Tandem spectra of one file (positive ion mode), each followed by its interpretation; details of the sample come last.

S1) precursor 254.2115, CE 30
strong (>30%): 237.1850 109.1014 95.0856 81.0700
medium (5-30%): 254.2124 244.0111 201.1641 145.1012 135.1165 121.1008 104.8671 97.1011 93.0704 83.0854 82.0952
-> The ion is C15H28NO2+. It comes off at 0.6 min.
Peaks:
81.0700 = C6H9+ (loss of C9H19NO2)
83.0854 = C6H11+ (loss of C9H17NO2)
93.0704 = C7H9+ (loss of C8H19NO2)
95.0856 = C7H11+ (loss of C8H17NO2)
97.1011 = C7H13+ (loss of C8H15NO2)
109.1014 = C8H13+ (loss of C7H15NO2)
121.1008 = C9H13+ (loss of C6H15NO2)
135.1165 = C10H15+ (loss of C5H13NO2)
201.1641 = C15H21+ (loss of 2 H2O + NH3)
237.1850 = C15H25O2+ (loss of NH3)
254.2124 = precursor

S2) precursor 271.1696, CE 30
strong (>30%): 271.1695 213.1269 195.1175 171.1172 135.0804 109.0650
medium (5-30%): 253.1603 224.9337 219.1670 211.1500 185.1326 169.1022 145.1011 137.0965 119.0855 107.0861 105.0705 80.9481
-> The ion is C18H23O2+. It comes off at 0.7 min.
Peaks:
105.0705 = C8H9+ (loss of C10H14O2)
107.0861 = C8H11+ (loss of C10H12O2)
109.0650 = C7H9O+ (loss of C11H14O)
119.0855 = C9H11+ (loss of C9H12O2)
135.0804 = C9H11O+ (loss of C9H12O)
137.0965 = C9H13O+ (loss of C9H10O)
145.1011 = C11H13+ (loss of C7H10O2)
169.1022 = C13H13+ (loss of C5H10O2)
171.1172 = C13H15+ (loss of C5H8O2)
185.1326 = C14H17+ (loss of C4H6O2)
195.1175 = C15H15+ (loss of C3H8O2)
213.1269 = C15H17O+ (loss of C3H6O)
271.1695 = precursor

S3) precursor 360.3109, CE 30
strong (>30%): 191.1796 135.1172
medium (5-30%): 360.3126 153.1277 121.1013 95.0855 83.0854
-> Ion formula probably C20H42NO4+. It comes off at 0.8 min.
Peaks:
83.0854 = C6H11+
95.0855 = C7H11+
121.1013 = C9H13+
135.1172 = C10H15+
153.1277 = C10H17O+
191.1796 = C14H23+ (loss of C6H19NO4)
360.3126 = precursor

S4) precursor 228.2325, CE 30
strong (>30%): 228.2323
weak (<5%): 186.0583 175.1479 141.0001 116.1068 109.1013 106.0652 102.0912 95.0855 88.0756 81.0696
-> Ion C14H30NO+, likely [M+H]+ of C14H29NO; structure open. Class: Fatty Acyls. It comes off at 1.5 min.
Structure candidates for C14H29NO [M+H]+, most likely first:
Tetradecanamide, CCCCCCCCCCCCCC(N)=O 0.30
NN-Dimethyllauramide, CCCCCCCCCCCC(=O)N(C)C 0.16
N-methyltridecanamide, CCCCCCCCCCCCC(=O)NC 0.04
other 0.50
Peaks:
81.0696 = C6H9+ (loss of C8H21NO)
88.0756 = C4H10NO+ (loss of C10H20)
95.0855 = C7H11+ (loss of C7H19NO)
102.0912 = C5H12NO+ (loss of C9H18)
109.1013 = C8H13+ (loss of C6H17NO)
116.1068 = C6H14NO+ (loss of C8H16)
228.2323 = precursor

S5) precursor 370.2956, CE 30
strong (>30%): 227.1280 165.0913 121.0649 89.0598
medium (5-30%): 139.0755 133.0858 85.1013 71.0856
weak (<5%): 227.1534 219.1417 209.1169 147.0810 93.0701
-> Ion C21H40NO4+, likely [M+NH4]+ of C21H36O4; structure open. Class: Phenol ethers. It comes off at 1.6 min.
Structure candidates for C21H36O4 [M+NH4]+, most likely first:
CCCCCCC(C)(C)c1ccc(OCCOCCOCCO)cc1 0.29
other 0.71
Peaks:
71.0856 = C5H11+
85.1013 = C6H13+
93.0701 = C7H9+
121.0649 = C8H9O+
139.0755 = C8H11O2+
165.0913 = C10H13O2+
227.1280 = C12H19O4+ (loss of C9H21N)

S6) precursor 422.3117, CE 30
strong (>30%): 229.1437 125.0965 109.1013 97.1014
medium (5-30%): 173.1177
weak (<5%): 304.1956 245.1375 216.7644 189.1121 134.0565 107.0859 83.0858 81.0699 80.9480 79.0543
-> Ion formula probably C21H44NO7+. This ion alone may not settle the call. It comes off at 1.8 min.
Peaks:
79.0543 = C6H7+
83.0858 = C6H11+
97.1014 = C7H13+
109.1013 = C8H13+
125.0965 = C8H13O+
173.1177 = C9H17O3+
189.1121 = C9H17O4+
229.1437 = C12H21O4+ (loss of C9H23NO3)

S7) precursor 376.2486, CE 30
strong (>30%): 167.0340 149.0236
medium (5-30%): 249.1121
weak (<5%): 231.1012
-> The ion is C22H34NO4+. Class: Benzene and substituted derivatives. It comes off at 1.8 min.
Peaks:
149.0236 = C8H5O3+
167.0340 = C8H7O4+
231.1012 = C14H15O3+ (loss of C8H19NO)
249.1121 = C14H17O4+ (loss of C8H17N)

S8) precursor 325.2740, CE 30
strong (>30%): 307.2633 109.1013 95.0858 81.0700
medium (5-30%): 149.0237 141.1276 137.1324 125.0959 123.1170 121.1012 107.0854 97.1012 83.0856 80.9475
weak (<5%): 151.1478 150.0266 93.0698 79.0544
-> The ion is C20H37O3+. It comes off at 2.0 min.
Peaks:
79.0544 = C6H7+
81.0700 = C6H9+
83.0856 = C6H11+
93.0698 = C7H9+
95.0858 = C7H11+
97.1012 = C7H13+
107.0854 = C8H11+
109.1013 = C8H13+
121.1012 = C9H13+
123.1170 = C9H15+
125.0959 = C8H13O+
137.1324 = C10H17+ (loss of C10H20O3)
141.1276 = C9H17O+ (loss of C11H20O2)
151.1478 = C11H19+ (loss of C9H18O3)
307.2633 = C20H35O2+ (loss of H2O)

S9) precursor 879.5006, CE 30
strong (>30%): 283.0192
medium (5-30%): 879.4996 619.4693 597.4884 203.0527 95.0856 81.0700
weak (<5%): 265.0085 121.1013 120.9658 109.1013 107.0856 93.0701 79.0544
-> Lipid PI 36:5 (C45H77O13P, [M+Na]+); chains and positions are not fixed. It comes off at 3.8 min.
Peaks:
81.0700 = C6H9+
93.0701 = C7H9+
95.0856 = C7H11+
203.0527 = C6H12NaO6+
265.0085 = C6H11NaO8P+
283.0192 = C6H13NaO9P+
597.4884 = C39H65O4+
879.4996 = precursor

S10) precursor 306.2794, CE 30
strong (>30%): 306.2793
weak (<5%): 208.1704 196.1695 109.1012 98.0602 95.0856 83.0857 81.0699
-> The ion is C20H36NO+. It comes off at 3.8 min.
Peaks:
81.0699 = C6H9+
83.0857 = C6H11+
95.0856 = C7H11+
98.0602 = C5H8NO+
109.1012 = C8H13+ (loss of C12H23NO)
196.1695 = C12H22NO+ (loss of C8H14)
208.1704 = C13H22NO+ (loss of C7H14)
306.2793 = precursor

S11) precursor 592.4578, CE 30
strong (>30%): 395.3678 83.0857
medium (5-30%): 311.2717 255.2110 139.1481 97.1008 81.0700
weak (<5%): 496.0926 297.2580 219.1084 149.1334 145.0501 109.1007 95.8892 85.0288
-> The ion is C35H62NO6+. It comes off at 3.8 min.
Peaks:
81.0700 = C6H9+
83.0857 = C6H11+
97.1008 = C7H13+
139.1481 = C10H19+
255.2110 = C19H27+
395.3678 = C29H47+ (loss of C6H15NO6)

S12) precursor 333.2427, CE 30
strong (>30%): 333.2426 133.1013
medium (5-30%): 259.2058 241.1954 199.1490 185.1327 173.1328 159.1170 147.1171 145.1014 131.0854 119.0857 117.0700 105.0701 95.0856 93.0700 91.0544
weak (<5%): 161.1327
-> The ion is C21H33O3+. It comes off at 3.9 min.
Peaks:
91.0544 = C7H7+
93.0700 = C7H9+
95.0856 = C7H11+
105.0701 = C8H9+
117.0700 = C9H9+
119.0857 = C9H11+
131.0854 = C10H11+
133.1013 = C10H13+
145.1014 = C11H13+ (loss of C10H20O3)
147.1171 = C11H15+ (loss of C10H18O3)
159.1170 = C12H15+ (loss of C9H18O3)
161.1327 = C12H17+ (loss of C9H16O3)
173.1328 = C13H17+ (loss of C8H16O3)
185.1327 = C14H17+ (loss of C7H16O3)
199.1490 = C15H19+ (loss of C6H14O3)
241.1954 = C18H25+ (loss of C3H8O3)
259.2058 = C18H27O+ (loss of C3H6O2)
333.2426 = precursor

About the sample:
Sample origin: Arabidopsis thaliana
Instrument: Thermo Q Exactive HF hybrid Orbitrap
Sample: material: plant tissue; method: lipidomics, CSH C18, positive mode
Data set: Arabidopsis Nit1 knockout metabolomics
Accession: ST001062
